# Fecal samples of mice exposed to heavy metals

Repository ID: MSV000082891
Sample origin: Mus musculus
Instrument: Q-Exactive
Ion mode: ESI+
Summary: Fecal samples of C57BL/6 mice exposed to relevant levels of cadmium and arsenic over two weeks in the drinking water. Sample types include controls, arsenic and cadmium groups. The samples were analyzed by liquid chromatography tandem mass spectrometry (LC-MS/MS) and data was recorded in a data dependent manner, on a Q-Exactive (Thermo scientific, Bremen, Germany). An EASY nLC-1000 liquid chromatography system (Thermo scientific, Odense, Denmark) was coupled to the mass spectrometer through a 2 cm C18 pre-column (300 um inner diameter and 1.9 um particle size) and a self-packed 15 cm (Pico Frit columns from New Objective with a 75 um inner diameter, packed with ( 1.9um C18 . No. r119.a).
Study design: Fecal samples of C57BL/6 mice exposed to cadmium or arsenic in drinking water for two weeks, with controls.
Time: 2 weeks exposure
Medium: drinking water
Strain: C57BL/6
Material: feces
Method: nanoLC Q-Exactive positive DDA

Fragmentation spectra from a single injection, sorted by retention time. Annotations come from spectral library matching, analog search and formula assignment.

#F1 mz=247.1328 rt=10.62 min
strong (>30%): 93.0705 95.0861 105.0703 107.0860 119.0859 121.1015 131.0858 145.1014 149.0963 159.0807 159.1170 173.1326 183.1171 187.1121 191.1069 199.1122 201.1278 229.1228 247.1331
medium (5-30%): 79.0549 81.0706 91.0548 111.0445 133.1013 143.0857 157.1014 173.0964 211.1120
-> Peaks explained: 199.1122 C14H15O+, 149.0963 C10H13O+, 131.0858 C10H11+, 119.0859 C9H11+. The ion is C15H19O3+. Confidence 1.00.

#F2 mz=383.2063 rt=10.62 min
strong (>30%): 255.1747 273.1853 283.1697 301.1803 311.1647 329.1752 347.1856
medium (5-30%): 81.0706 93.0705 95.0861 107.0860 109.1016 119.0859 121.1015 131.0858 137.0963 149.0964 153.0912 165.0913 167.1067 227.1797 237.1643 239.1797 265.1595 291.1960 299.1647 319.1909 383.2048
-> The ion is C20H31O7+. Confidence 0.94.

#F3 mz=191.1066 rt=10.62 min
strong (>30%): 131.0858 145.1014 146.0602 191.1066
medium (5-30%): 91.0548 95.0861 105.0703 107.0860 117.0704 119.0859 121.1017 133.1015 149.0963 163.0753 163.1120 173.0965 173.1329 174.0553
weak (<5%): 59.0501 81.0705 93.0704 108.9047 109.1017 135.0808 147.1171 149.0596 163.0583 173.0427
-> The ion is C12H15O2+. Confidence 0.99.

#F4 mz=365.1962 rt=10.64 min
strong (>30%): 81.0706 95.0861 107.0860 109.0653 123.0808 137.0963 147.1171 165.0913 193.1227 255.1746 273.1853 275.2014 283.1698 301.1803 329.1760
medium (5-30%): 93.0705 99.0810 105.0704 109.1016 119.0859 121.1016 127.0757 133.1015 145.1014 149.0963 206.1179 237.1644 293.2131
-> The ion is C20H29O6+. Confidence 1.00.

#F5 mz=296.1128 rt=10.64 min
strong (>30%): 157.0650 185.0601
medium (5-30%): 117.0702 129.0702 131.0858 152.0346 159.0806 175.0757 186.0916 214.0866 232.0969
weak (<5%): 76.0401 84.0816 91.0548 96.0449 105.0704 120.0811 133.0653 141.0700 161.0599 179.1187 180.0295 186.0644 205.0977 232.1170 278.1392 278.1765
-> Assigned ions: 185.0601 C12H9O2+, 157.0650 C11H9O+. Likely formula C14H17NO6 ([M+H]+, ion C14H18NO6+). Confidence 0.93.

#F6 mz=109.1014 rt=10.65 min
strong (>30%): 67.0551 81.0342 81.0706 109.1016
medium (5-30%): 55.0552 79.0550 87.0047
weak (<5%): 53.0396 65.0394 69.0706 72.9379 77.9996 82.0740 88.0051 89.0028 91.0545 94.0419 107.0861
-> The ion is C8H13+. Confidence 1.00.

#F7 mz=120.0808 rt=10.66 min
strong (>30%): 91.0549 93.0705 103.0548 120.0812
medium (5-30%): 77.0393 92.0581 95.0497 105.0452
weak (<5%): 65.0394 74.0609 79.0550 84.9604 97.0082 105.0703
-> The ion is C8H10N+. Confidence 1.00.

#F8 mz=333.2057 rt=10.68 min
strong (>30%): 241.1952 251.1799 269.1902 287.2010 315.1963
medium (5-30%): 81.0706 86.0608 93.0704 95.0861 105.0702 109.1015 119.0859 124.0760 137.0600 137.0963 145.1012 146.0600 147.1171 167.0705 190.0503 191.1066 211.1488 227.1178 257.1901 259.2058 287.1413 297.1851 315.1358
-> Fragment formulas: 287.2010 C19H27O2+, 269.1902 C19H25O+, 251.1799 C19H23+. The ion is C20H29O4+. Confidence 1.00.

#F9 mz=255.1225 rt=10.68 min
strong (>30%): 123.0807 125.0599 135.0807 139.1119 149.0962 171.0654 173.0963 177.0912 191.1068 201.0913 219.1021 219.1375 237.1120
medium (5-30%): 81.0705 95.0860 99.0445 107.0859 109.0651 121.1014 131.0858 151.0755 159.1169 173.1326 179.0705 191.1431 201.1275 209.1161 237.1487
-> Likely formula C13H18O5 ([M+H]+, ion C13H19O5+). Confidence 0.79.
Candidates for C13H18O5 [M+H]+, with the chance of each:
CC12CCC3CCCC4CC(=O)OC(O1)C34OO2: 0.12
CC(=O)C(CC(=O)O)C1=C(O)CC(C)(C)CC1=O: 0.03
not listed: 0.85

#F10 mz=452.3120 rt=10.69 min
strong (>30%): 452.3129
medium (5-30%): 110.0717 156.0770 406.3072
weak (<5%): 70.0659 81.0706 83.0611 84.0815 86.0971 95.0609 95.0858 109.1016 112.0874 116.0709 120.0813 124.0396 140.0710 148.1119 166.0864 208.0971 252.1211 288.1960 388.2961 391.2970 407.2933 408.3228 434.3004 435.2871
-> Assigned ions: 406.3072 C23H40N3O3+, 156.0770 C6H10N3O2+, 112.0874 C5H10N3+, 110.0717 C5H8N3+. Likely formula C24H41N3O5 ([M+H]+, ion C24H42N3O5+). Confidence 0.91.
Candidates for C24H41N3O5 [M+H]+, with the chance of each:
O=C(O)CCCCCCCCCCCCCCCCC(=O)NC(Cc1cnc[nH]1)C(=O)O (in silico): 0.12
O=C(CCCCCCCC1OC1CCCCCCCCO)NC(Cc1cnc[nH]1)C(=O)O (in silico): 0.04
not listed: 0.84

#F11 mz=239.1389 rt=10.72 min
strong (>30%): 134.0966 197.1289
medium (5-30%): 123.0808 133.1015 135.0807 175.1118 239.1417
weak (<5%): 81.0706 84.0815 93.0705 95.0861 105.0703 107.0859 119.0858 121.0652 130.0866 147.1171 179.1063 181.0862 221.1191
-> Main product ions: 197.1289 C10H17N2O2+, 134.0966 C9H12N+, 123.0808 C8H11O+. Likely formula C12H18N2O3 ([M+H]+, ion C12H19N2O3+). Likely class: Carboxylic acids and derivatives. Confidence 0.94.
Candidates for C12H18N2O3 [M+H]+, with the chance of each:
CC(=O)NC(CCCCn1cccc1)C(=O)O (in silico): 0.20
not listed: 0.80

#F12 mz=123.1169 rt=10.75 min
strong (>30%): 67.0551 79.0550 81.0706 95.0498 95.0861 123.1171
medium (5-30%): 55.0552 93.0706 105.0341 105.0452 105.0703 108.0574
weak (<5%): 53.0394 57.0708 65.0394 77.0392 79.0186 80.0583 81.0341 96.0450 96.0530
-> The ion is C9H15+. Confidence 0.98.

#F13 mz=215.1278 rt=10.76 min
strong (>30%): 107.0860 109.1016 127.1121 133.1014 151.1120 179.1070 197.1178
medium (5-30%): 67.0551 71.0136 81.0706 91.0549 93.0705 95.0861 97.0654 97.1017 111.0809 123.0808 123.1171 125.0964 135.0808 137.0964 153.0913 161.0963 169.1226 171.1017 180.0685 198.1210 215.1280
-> The ion is C11H19O4+. Confidence 0.94.

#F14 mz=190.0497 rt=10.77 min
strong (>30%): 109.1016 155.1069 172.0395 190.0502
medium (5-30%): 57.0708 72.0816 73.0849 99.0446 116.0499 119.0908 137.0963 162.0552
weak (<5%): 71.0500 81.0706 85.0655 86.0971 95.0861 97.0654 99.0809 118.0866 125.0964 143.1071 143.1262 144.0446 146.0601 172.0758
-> Fragments: 172.0395 C10H6NO2+, 162.0552 C9H8NO2+, 116.0499 C8H6N+. Likely formula C10H7NO3 ([M+H]+, ion C10H8NO3+). Confidence 0.95.

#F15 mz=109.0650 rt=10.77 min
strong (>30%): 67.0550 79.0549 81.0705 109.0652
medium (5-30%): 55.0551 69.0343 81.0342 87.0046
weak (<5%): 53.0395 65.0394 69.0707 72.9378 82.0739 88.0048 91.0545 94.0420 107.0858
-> The ion is C7H9O+. Confidence 1.00.

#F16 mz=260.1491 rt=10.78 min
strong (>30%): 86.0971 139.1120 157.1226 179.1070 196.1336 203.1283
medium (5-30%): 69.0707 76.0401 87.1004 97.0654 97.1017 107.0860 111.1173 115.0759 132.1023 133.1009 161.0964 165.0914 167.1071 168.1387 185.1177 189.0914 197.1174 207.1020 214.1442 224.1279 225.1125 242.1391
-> Fragments: 203.1283 C10H19O4+, 179.1070 C11H15O2+, 157.1226 C9H17O2+, 139.1120 C9H15O+. Likely formula C12H21NO5 ([M+H]+, ion C12H22NO5+). Likely class: Carboxylic acids and derivatives. Confidence 0.99.
Candidates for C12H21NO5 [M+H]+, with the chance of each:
10-(carboxymethylamino)-10-oxodecanoic acid, O=C(O)CCCCCCCCC(=O)NCC(=O)O: 0.17
not listed: 0.83

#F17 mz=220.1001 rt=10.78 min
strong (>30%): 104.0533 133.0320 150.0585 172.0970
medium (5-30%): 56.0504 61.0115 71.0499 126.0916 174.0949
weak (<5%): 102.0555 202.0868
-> Neutral formula C9H17NO3S ([M+H]+); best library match Met-C4:0, SMILES CCCC(=O)NC(CCSC)C(=O)O.

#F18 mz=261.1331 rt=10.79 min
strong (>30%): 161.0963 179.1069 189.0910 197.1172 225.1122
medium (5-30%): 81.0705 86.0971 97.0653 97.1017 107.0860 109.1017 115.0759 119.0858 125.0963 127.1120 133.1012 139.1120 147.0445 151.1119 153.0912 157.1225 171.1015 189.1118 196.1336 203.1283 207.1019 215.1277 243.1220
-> Likely formula C12H20O6 ([M+H]+, ion C12H21O6+). Confidence 0.92.
Candidates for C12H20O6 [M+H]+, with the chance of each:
O=C(O)CCCCCCCC(=O)CC(O)C(=O)O (in silico): 0.07
8-[(2S,4S)-2,4-dihydroxy-3-oxooxolan-2-yl]octanoic acid, O=C(O)CCCCCCCC1(O)OCC(O)C1=O: 0.04
not listed: 0.89

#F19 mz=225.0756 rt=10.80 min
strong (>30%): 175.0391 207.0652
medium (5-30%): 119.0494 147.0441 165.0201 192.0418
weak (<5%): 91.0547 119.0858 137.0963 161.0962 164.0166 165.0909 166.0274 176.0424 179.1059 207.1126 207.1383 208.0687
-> Level 2: Sinapic acid | C11H12O5 | [M+H]+ | COc1cc(C=CC(=O)O)cc(OC)c1O

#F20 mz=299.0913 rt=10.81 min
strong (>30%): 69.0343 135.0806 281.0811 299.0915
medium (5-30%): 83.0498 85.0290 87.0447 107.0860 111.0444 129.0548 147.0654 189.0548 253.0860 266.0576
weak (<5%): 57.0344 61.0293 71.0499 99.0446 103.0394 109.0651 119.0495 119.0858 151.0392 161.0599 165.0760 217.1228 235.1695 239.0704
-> Tentative composition C17H15O5+. Confidence 0.81.
